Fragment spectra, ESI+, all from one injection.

{"title": "F1", "precursor_mz": 181.1337, "z": "1+", "peakList": {"83.049": [100, "C5H7O+"],"154.123": [35, "C9H16NO+"],"100.076": [11, "C5H10NO+"]}}
Assignment: The ion is C10H17N2O+. Confidence 1.00. Retention 164 s.
Chance of each structure for C10H16N2O [M+H]+: CC(C)C(C#N)NC(=O)C1(C)CC1: 13%; N-[(1S)-1-cyano-2-methylpropyl]-2-methylbut-2-enamide, CC=C(C)C(=O)NC(C#N)C(C)C: 3%; none of these: 84%

{"title": "F2", "precursor_mz": 439.2723, "z": "1+", "peakList": {"190.122": [100, "C12H16NO+"],"207.149": [23, "C12H19N2O+"],"337.190": [20, "C21H25N2O2+"],"105.070": [18, "C8H9+"],"439.269": [15, "C25H35N4O3+ precursor"],"216.102": [14, "C13H14NO2+"],"354.217": [13, "C21H28N3O2+"],"122.096": [13, "C8H12N+"],"233.128": [12, "C13H17N2O2+"],"422.244": [9, "C25H32N3O3+"],"148.075": [5, "C9H10NO+"],"86.060": [5, "C4H8NO+"]}}
Assignment: Ion C25H35N4O3+, likely [M+H]+ of C25H34N4O3; structure open. Confidence 0.98. Retention 174 s.
Chance of each structure for C25H34N4O3 [M+H]+: NCCCC(=O)NC(Cc1ccccc1)C(=O)NCCCC(=O)NCCc1ccccc1 (in silico): 12%; none of these: 88%

{"title": "F3", "precursor_mz": 248.1495, "z": "1+", "peakList": {"199.096": [100, "C10H15O4+"],"141.055": 82,"83.086": [37, "C6H11+"],"97.065": [33, "C6H9O+"],"109.065": [24, "C7H9O+"],"153.091": [11, "C9H13O2+"],"125.096": [9, "C8H13O+"],"181.086": [6, "C10H13O3+"],"171.101": [6, "C9H15O3+"],"139.075": [5, "C8H11O2+"],"107.085": [5, "C8H11+"],"163.075": [4, "C10H11O2+"]}}
Assignment: Ion C11H22NO5+, likely [M+NH4]+ of C11H18O5; structure open. Confidence 0.99. Retention 161 s.

{"title": "F4", "precursor_mz": 346.1399, "z": "1+", "peakList": {"328.129": [100, "C17H18N3O4+"],"346.140": [67, "C17H20N3O5+ precursor"],"300.135": [19, "C16H18N3O3+"],"256.144": [17, "C15H18N3O+"],"284.140": [13, "C16H18N3O2+"],"132.081": [11, "C9H10N+"],"254.130": [9, "C15H16N3O+"],"100.076": [6, "C5H10NO+"],"125.071": [5, "C6H9N2O+"],"282.123": [4, "C16H16N3O2+"],"82.065": [4, "C5H8N+"]}}
Assignment: Ion C17H20N3O5+, likely [M+H]+ of C17H19N3O5; structure open. Confidence 0.83. Retention 153 s.

{"title": "F5", "precursor_mz": 194.1175, "z": "1+", "peakList": {"194.118": [100, "C11H16NO2+ precursor"],"135.044": [47, "C8H7O2+"],"120.081": [18, "C8H10N+"],"148.076": [4, "C9H10NO+"],"107.049": [3, "C7H7O+"]}}
Assignment: The ion is C11H16NO2+. Confidence 1.00. Retention 149 s.
Chance of each structure: isoproterenol, CC(C)NCC(O)c1ccc(O)c(O)c1 as [M+H-H2O]+: 14%; 2-phenyl-2-(propan-2-ylamino)acetic acid, CC(C)NC(C(=O)O)c1ccccc1 as [M+H]+: 6%; (4-carboxyphenyl)methyl-trimethylazanium, C[N+](C)(C)Cc1ccc(C(=O)O)cc1 as [M]+: 5%; 2-phenyl-2-(propylamino)acetic acid, CCCNC(C(=O)O)c1ccccc1 as [M+H]+: 4%; none of these: 71%

{"title": "F6", "precursor_mz": 344.1865, "z": "1+", "peakList": {"344.186": [100, "C20H26NO4+ precursor"],"161.096": [25, "C11H13O+"],"133.101": [18, "C10H13+"],"298.180": [12, "C19H24NO2+"],"179.107": [7, "C11H15O2+"],"280.170": [7, "C19H22NO+"],"119.085": [4, "C9H11+"],"105.070": [3, "C8H9+"],"120.081": [3, "C8H10N+"],"166.086": [3, "C9H12NO2+"],"326.175": [3, "C20H24NO3+"],"109.065": [2, "C7H9O+"],"137.096": [2, "C9H13O+"],"107.086": [2, "C8H11+"],"109.101": [2, "C8H13+"],"151.111": [1, "C10H15O+"],"91.054": [1, "C7H7+"],"95.049": [1, "C6H7O+"]}}
Assignment: The ion is C20H26NO4+. Confidence 0.99. Retention 167 s.

{"title": "F7", "precursor_mz": 285.0983, "z": "1+", "peakList": {"137.046": [100, "C5H5N4O+"],"285.098": [93, "C14H13N4O3+ precursor"],"131.049": [38, "C9H7O+"],"103.054": [38, "C8H7+"],"107.049": [14, "C7H7O+"],"149.060": [4, "C9H9O2+"]}}
Assignment: Ion C14H13N4O3+, likely [M+H]+ of C14H12N4O3; structure open. Confidence 0.98. Retention 149 s.

{"title": "F8", "precursor_mz": 379.2237, "z": "1+", "peakList": {"234.149": [100, "C14H20NO2+"],"188.143": [44, "C13H18N+"],"379.222": [38, "C20H31N2O5+ precursor"],"86.096": [19, "C5H12N+"],"243.170": [14, "C12H23N2O3+"],"105.070": [10, "C8H9+"],"120.081": [7, "C8H10N+"],"187.107": [5, "C8H15N2O3+"],"98.096": [4, "C6H12N+"],"216.138": [4, "C14H18NO+"]}}
Assignment: Ion C20H31N2O5+, likely [M+H]+ of C20H30N2O5; structure open. Confidence 0.96. Retention 172 s.
Chance of each structure for C20H30N2O5 [M+H]+: CC(C)CC(NC(Cc1ccccc1)C(=O)O)C(=O)NC(C(=O)O)C(C)C (in silico): 18%; CC(C)CC(NC(Cc1ccccc1)C(=O)NC(C(=O)O)C(C)C)C(=O)O (in silico): 3%; CCC(C)C(NC(Cc1ccccc1)C(=O)O)C(=O)NC(C(=O)O)C(C)C (in silico): 3%; none of these: 76%

{"title": "F9", "precursor_mz": 297.9714, "z": "1+", "peakList": {"269.976": [100, "C10H9BrNO3+"],"297.971": [79, "C11H9BrNO4+ precursor"],"251.965": [19, "C10H7BrNO2+"],"173.047": 7,"223.971": [5, "C9H7BrNO+"]}}
Assignment: Ion C11H9BrNO4+, likely [M+H]+ of C11H8BrNO4; structure open. Likely class: Quinolines and derivatives. Confidence 1.00. Retention 169 s.
Chance of each structure for C11H8BrNO4 [M+H]+: 5-bromo-8-methoxy-4-oxo-1H-quinoline-2-carboxylic acid, COc1ccc(Br)c2c(=O)cc(C(=O)O)[nH]c12: 33%; 8-bromo-5-methoxy-4-oxo-1H-quinoline-2-carboxylic acid, COc1ccc(Br)c2[nH]c(C(=O)O)cc(=O)c12: 13%; 6-bromo-4-hydroxy-8-methoxyquinoline-2-carboxylic acid, COc1cc(Br)cc2c(=O)cc(C(=O)O)[nH]c12: 9%; 8-bromo-6-methoxy-4-oxo-1H-quinoline-2-carboxylic acid, COc1cc(Br)c2[nH]c(C(=O)O)cc(=O)c2c1: 5%; Cc1ccc(O)c2[nH]c(C(=O)O)c(Br)c(=O)c12: 4%; none of these: 36%

{"title": "F10", "precursor_mz": 218.1393, "z": "1+", "peakList": {"155.107": [100, "C9H15O2+"],"97.065": [23, "C6H9O+"],"201.112": [14, "C10H17O4+"],"113.096": [11, "C7H13O+"],"95.086": [9, "C7H11+"],"115.075": [4, "C6H11O2+"],"143.070": [4, "C7H11O3+"]}}
Assignment: Ion C10H20NO4+, likely [M+NH4]+ of C10H16O4; structure open. Confidence 0.98. Retention 152 s.

{"title": "F11", "precursor_mz": 336.2291, "z": "1+", "peakList": {"160.112": [100, "C11H14N+"],"336.228": [58, "C18H30N3O3+ precursor"],"162.128": [24, "C11H16N+"],"319.202": [21, "C18H27N2O3+"],"205.133": [15, "C12H17N2O+"],"195.150": [14, "C11H19N2O+"],"96.081": [11, "C6H10N+"],"177.138": [10, "C11H17N2+"],"82.065": [10, "C5H8N+"],"110.096": [9, "C7H12N+"],"188.106": [8, "C12H14NO+"],"84.081": [7, "C5H10N+"],"241.154": [7, "C12H21N2O3+"],"86.096": [6, "C5H12N+"],"191.154": [5, "C12H19N2+"]}}
Assignment: Ion C18H30N3O3+, likely [M+H]+ of C18H29N3O3; structure open. Confidence 0.85. Retention 168 s.

{"title": "F12", "precursor_mz": 453.3440, "z": "1+", "peakList": {"453.343": [100, "C24H45N4O4+ precursor"],"435.333": [29, "C24H43N4O3+"],"209.165": [24, "C12H21N2O+"],"210.149": [24, "C12H20NO2+"],"100.112": [23, "C6H14N+"],"226.191": [9, "C12H24N3O+"],"336.228": [9, "C18H30N3O3+"],"182.154": [8, "C11H20NO+"],"326.280": [5, "C18H36N3O2+"],"139.086": [3, "C7H11N2O+"],"128.071": [2, "C6H10NO2+"],"111.044": [2, "C6H7O2+"],"86.096": [2, "C5H12N+"],"228.160": [2, "C12H22NO3+"],"127.086": [2, "C6H11N2O+"],"417.323": [2, "C24H41N4O2+"],"227.175": [2, "C12H23N2O2+"],"112.076": [1, "C6H10NO+"],"83.086": [1, "C6H11+"],"211.109": [1, "C10H15N2O3+"]}}
Assignment: The ion is C24H45N4O4+. Likely class: Lactams. Confidence 1.00. Retention 162 s.

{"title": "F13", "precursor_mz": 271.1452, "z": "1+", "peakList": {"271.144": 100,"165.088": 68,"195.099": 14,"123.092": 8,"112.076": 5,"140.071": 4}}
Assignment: No annotation. Retention 154 s.

{"title": "F14", "precursor_mz": 416.2857, "z": "1+", "peakList": {"89.060": [100, "C4H9O2+"],"133.086": [70, "C6H13O3+"],"255.087": 22,"177.112": [16, "C8H17O4+"],"147.101": [13, "C7H15O3+"],"399.259": [12, "C18H39O9+"],"87.044": [11, "C4H7O2+"],"86.096": 11,"103.075": [10, "C5H11O2+"],"191.128": [8, "C9H19O4+"],"131.070": [5, "C6H11O3+"],"215.138": 4}}
Assignment: Ion C18H42NO9+, likely [M+NH4]+ of C18H38O9; structure open. Confidence 0.96. Retention 158 s.
Chance of each structure for C18H38O9 [M+NH4]+: CC(O)COC(C)COCCOCCOCCOCCOCCOCCO (in silico): 13%; COCCOCCOCCOCCOCCOCCOCCOCCCO: 5%; COCCOCCOCCOCCOCCOCCOCCOCCOC: 5%; CC(CO)OCC(C)OCCOCCOCCOCCOCCOCCO (in silico): 3%; none of these: 74%

{"title": "F15", "precursor_mz": 212.1286, "z": "1+", "peakList": {"212.128": [100, "C11H18NO3+ precursor"],"166.123": [27, "C10H16NO+"],"128.070": [11, "C6H10NO2+"],"110.060": [6, "C6H8NO+"],"85.065": [5, "C5H9O+"],"88.953": 4,"82.065": [4, "C5H8N+"],"140.144": [3, "C9H18N+"],"147.990": 2,"166.087": [2, "C9H12NO2+"],"195.123": 2,"180.066": 1,"194.116": [1, "C11H16NO2+"],"133.086": 1,"148.077": [1, "C9H10NO+"]}}
Assignment: The ion is C11H18NO3+. Confidence 0.98. Retention 152 s.

{"title": "F16", "precursor_mz": 259.1660, "z": "1+", "peakList": {"86.096": [100, "C5H12N+"],"118.086": [92, "C5H12NO2+"],"132.102": [49, "C6H14NO2+"],"114.091": [20, "C6H12NO+"],"100.076": [19, "C5H10NO+"],"111.092": [14, "C6H11N2+"],"103.054": [5, "C8H7+"],"131.049": [5, "C9H7O+"],"231.169": [5, "C11H23N2O3+"],"142.086": [4, "C7H12NO2+"]}}
Assignment: Ion C12H23N2O4+, likely [M+H]+ of C12H22N2O4; structure open. Confidence 0.97. Retention 161 s.

{"title": "F17", "precursor_mz": 208.0970, "z": "1+", "peakList": {"120.081": [100, "C8H10N+ phenylalanine immonium"],"166.086": [42, "C9H12NO2+"],"84.960": 30,"162.091": [15, "C10H12NO+"],"143.997": 15,"102.970": 7,"125.986": 6}}
Assignment: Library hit: N-acetylphenylalanine; C11H13NO3; [M+H]+; CC(O)=NC(Cc1ccccc1)C(=O)O. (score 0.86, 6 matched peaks). Retention 153 s.

{"title": "F18", "precursor_mz": 316.1660, "z": "1+", "peakList": {"316.165": [100, "C17H22N3O3+ precursor"],"284.139": [18, "C16H18N3O2+"],"298.155": [18, "C17H20N3O2+"],"114.091": [9, "C6H12NO+"],"152.081": [9, "C7H10N3O+"],"270.160": [9, "C16H20N3O+"],"288.170": [5, "C16H22N3O2+"],"157.076": [4, "C10H9N2+"],"142.086": [4, "C7H12NO2+"],"147.080": [4, "C10H11O+"],"184.108": [3, "C8H14N3O2+"],"256.144": [3, "C15H18N3O+"],"82.065": [2, "C5H8N+"],"116.070": [1, "C5H10NO2+"],"84.081": [1, "C5H10N+"],"91.054": [1, "C7H7+"],"86.097": [1, "C5H12N+"],"212.838": 1}}
Assignment: Ion C17H22N3O3+, likely [M+H]+ of C17H21N3O3; structure open. Confidence 0.94. Retention 175 s.

{"title": "F19", "precursor_mz": 273.1452, "z": "1+", "peakList": {"128.071": [100, "C6H10NO2+"],"227.139": [17, "C11H19N2O3+"],"156.065": [11, "C7H10NO3+"],"195.113": [7, "C10H15N2O2+"]}}
Assignment: Ion C12H21N2O5+, likely [M+H]+ of C12H20N2O5; structure open. Confidence 0.98. Retention 151 s.
Chance of each structure for C12H20N2O5 [M+H]+: COC(=O)N1CCCC1C(=O)NC(C(=O)O)C(C)C (in silico): 22%; none of these: 78%

{"title": "F20", "precursor_mz": 251.1859, "z": "1+", "peakList": {"117.091": [100, "C6H13O2+"],"251.186": [15, "C12H27O5+ precursor"],"175.133": [15, "C9H19O3+"],"193.084": 7,"83.086": [7, "C6H11+"],"84.081": 5,"135.101": [4, "C6H15O3+"]}}
Assignment: Ion C12H27O5+, likely [M+H]+ of C12H26O5; structure open. Likely class: Organooxygen compounds. Confidence 0.97. Retention 157 s.
Chance of each structure for C12H26O5 [M+H]+: CC(O)COCC(C)OC(C)COCC(C)O: 29%; Tetrapropylene glycol, CC(O)COC(C)COC(C)COC(C)CO: 18%; CC(O)COC(C)COCC(C)OCC(C)O: 17%; 1-[2-[2-(2-hydroxypropoxy)propoxy]propoxy]propan-2-ol, CC(O)COCC(C)OCC(C)OCC(C)O: 9%; 3-[3-[3-(3-hydroxypropoxy)propoxy]propoxy]propan-1-ol, OCCCOCCCOCCCOCCCO: 9%; none of these: 18%

{"title": "F21", "precursor_mz": 302.1505, "z": "1+", "peakList": {"302.150": [100, "C16H20N3O3+ precursor"],"284.139": [30, "C16H18N3O2+"],"256.145": [14, "C15H18N3O+"],"152.082": [10, "C7H10N3O+"],"170.092": [7, "C7H12N3O2+"],"100.076": [6, "C5H10NO+"],"86.096": [6, "C5H12N+"],"91.054": [3, "C7H7+"],"133.065": [2, "C9H9O+"],"134.027": 2,"274.155": [2, "C15H20N3O2+"],"82.065": [2, "C5H8N+"],"128.070": [2, "C6H10NO2+"],"189.123": 1,"88.022": 1,"132.102": [1, "C6H14NO2+"],"171.113": [1, "C8H15N2O2+"]}}
Assignment: Ion C16H20N3O3+, likely [M+H]+ of C16H19N3O3; structure open. Confidence 0.93. Retention 151 s.

{"title": "F22", "precursor_mz": 652.4127, "z": "1+", "peakList": {"89.060": [100, "C4H9O2+"],"133.086": [73, "C6H13O3+"],"177.112": [23, "C8H17O4+"],"87.044": [16, "C4H7O2+"],"635.383": 6}}
Assignment: C28H58O15, [M+NH4]+: HO-PEG14-OH or an isomer (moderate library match). OCCOCCOCCOCCOCCOCCOCCOCCOCCOCCOCCOCCOCCOCCO. Retention 163 s.

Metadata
Species: Tunicata
Instrument: Q Exactive
Preparation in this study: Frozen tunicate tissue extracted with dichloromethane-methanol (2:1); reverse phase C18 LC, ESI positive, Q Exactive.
Sample metadata: material: tunicate tissue; method: C18 reverse phase, ESI positive, Q Exactive; extract: dichloromethane-methanol (2:1); strain: Didemnum sp - Orange
Title: IIN OSU South African Tunicate samples curated
